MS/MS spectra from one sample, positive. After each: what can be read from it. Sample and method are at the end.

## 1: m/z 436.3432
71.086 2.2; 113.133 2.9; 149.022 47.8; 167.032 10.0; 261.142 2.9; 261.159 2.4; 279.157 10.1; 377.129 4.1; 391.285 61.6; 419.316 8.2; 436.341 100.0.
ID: Ion C26H46NO4+, likely [M+NH4]+ of C26H42O4; structure open. Likely class: Benzene and substituted derivatives. RT = 5.2 min.
Assigned peaks: 149.022 C8H5O3+; 167.032 C8H7O4+; 279.157 C16H23O4+; 391.285 C24H39O4+ (C2H7N lost); 419.316 C26H43O4+ (NH3 lost); 436.341 C26H46NO4+ precursor

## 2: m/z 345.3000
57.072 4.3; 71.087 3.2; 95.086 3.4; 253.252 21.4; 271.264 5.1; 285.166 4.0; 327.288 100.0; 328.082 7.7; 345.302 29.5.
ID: The ion is C20H41O4+. Likely class: Glycerolipids. RT = 3.3 min.
Assigned peaks: 253.252 C17H33O+ (C3H8O3 lost); 271.264 C17H35O2+ (C3H6O2 lost); 327.288 C20H39O3+ (H2O lost); 345.302 C20H41O4+ precursor

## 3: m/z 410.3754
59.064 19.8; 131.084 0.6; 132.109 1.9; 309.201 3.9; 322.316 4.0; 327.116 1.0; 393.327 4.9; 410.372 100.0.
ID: No confident match or formula. RT = 2.1 min

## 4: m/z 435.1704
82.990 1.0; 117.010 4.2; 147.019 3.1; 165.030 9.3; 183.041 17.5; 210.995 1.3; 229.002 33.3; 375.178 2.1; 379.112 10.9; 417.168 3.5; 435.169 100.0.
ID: Ion C19H33O7P2+, likely [M+H]+ of C19H32O7P2; structure open. Likely class: Benzene and substituted derivatives. RT = 1.7 min.
Assigned peaks: 147.019 C5H8O3P+; 165.030 C5H10O4P+; 229.002 C5H11O6P2+; 435.169 C19H33O7P2+ precursor
Possible structures for C19H32O7P2 [M+H]+ (probability): CC(C)(C)c1ccc(OP2OCC(CO)(COP(O)O)CO2)c(C(C)(C)C)c1 (in silico): 0.20; something else: 0.80

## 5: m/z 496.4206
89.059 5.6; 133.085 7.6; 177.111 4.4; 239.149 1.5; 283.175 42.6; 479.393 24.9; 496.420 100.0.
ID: Ion C26H58NO7+, likely [M+NH4]+ of C26H54O7; structure open. RT = 2.6 min.
Assigned peaks: 283.175 C12H27O7+; 479.393 C26H55O7+ (NH3 lost); 496.420 C26H58NO7+ precursor
Possible structures for C26H54O7 [M+NH4]+ (probability): 3,6,9,12,15,18-Hexaoxadotriacontan-1-ol, CCCCCCCCCCCCCCOCCOCCOCCOCCOCCOCCO: 0.30; CCCCCCCCCCCCC(C)OCCOCCOCCOCCOCCOCCO (in silico): 0.07; something else: 0.63

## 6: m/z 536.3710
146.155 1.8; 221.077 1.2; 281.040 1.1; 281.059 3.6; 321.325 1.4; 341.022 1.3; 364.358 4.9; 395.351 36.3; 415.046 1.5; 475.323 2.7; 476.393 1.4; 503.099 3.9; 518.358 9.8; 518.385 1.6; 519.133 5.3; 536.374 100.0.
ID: [M+H]+ of LPE 22:1, C27H54NO7P (rule-based lipid annotation). RT = 3.7 min.
Assigned peaks: 146.155 C8H20NO+; 364.358 C24H46NO+; 395.351 C25H47O3+; 518.358 C27H53NO6P+ (H2O lost); 536.374 C27H55NO7P+ precursor

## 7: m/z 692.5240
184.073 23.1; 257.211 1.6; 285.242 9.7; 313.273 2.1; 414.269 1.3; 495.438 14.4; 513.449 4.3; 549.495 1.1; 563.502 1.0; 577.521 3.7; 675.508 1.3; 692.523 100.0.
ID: [M+H]+ of PC 29:0, C37H74NO8P (rule-based lipid annotation). RT = 5.9 min.
Assigned peaks: 184.073 C5H15NO4P+; 257.211 C15H29O3+; 285.242 C17H33O3+; 313.273 C19H37O3+; 495.438 C31H59O4+; 513.449 C31H61O5+; 563.502 C36H67O4+; 692.523 C37H75NO8P+ precursor

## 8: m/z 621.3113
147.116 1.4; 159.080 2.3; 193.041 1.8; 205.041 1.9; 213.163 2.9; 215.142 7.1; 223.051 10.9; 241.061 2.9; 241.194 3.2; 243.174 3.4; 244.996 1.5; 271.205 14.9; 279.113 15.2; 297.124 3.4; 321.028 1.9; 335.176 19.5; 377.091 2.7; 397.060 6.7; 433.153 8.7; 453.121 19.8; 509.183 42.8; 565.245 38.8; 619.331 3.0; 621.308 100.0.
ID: Ion C33H51O7P2+, likely [M+H]+ of C33H50O7P2; structure open. RT = 4.8 min.
Assigned peaks: 159.080 C11H11O+; 213.163 C16H21+; 215.142 C15H19O+; 223.051 C11H12O3P+; 241.061 C11H14O4P+; 241.194 C18H25+; 243.174 C17H23O+; 271.205 C19H27O+; 279.113 C15H20O3P+; 297.124 C15H22O4P+; 321.028 C11H15O7P2+; 335.176 C19H28O3P+; 377.091 C15H23O7P2+; 397.060 C17H19O7P2+; 433.153 C19H31O7P2+; 453.121 C21H27O7P2+; 509.183 C25H35O7P2+; 565.245 C29H43O7P2+ (C4H8 lost); 621.308 C33H51O7P2+ precursor
Possible structures for C33H50O7P2 [M+H]+ (probability): CC(C)(C)c1ccc(OP2OCC3(CO2)COP(=O)(Oc2ccc(C(C)(C)C)cc2C(C)(C)C)OC3)c(C(C)(C)C)c1: 0.30; CC(C)(C)c1ccc(OP2(=O)OCC3(CO2)COP(=O)(c2ccc(C(C)(C)C)cc2C(C)(C)C)OC3)c(C(C)(C)C)c1 (in silico): 0.04; something else: 0.66

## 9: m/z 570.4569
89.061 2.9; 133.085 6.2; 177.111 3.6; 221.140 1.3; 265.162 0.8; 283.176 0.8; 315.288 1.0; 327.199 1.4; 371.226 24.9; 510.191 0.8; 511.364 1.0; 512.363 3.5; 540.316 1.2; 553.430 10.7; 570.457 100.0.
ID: Ion C29H64NO9+, likely [M+NH4]+ of C29H60O9; structure open. RT = 2.1 min.
Assigned peaks: 133.085 C6H13O3+; 177.111 C8H17O4+; 327.199 C14H31O8+; 371.226 C16H35O9+; 553.430 C29H61O9+ (NH3 lost); 570.457 C29H64NO9+ precursor
Possible structures for C29H60O9 [M+NH4]+ (probability): CCCCCCCCCCCC(C)OCCOCCOCCOCCOCCOCCOCCOCCO: 0.23; CCCCCCCCCCCCCOCCOCCOCCOCCOCCOCCOCCOCCO: 0.06; CCCCCCC(CCCCCC)OCCOCCOCCOCCOCCOCCOCCOCCO (in silico): 0.03; something else: 0.68

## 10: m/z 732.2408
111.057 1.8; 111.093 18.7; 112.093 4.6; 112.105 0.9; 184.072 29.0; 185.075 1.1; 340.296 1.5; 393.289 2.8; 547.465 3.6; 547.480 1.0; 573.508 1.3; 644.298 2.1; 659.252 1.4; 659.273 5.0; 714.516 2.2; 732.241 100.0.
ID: Not annotated. RT = 4.7 min

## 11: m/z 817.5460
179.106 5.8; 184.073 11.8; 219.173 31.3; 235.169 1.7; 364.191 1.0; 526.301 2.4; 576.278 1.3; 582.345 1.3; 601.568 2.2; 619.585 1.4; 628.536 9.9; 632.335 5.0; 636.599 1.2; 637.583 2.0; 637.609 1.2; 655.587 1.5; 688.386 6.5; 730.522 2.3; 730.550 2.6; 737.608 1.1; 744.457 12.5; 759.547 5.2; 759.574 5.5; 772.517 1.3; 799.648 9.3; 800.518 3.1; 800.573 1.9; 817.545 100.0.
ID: Not annotated. RT = 5.8 min

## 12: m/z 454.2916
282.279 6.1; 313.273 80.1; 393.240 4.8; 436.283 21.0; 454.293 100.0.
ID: lysophosphatidylethanolamine; LPE 16:0; C21H44NO7P; [M+H]+. The spectrum gives chain length, not branching or attachment site. RT = 1.7 min.
Assigned peaks: 282.279 C18H36NO+; 313.273 C19H37O3+; 393.240 C19H38O6P+ (C2H7NO lost); 436.283 C21H43NO6P+ (H2O lost); 454.293 C21H45NO7P+ precursor

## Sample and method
Run details: run type: pooled QC
Study: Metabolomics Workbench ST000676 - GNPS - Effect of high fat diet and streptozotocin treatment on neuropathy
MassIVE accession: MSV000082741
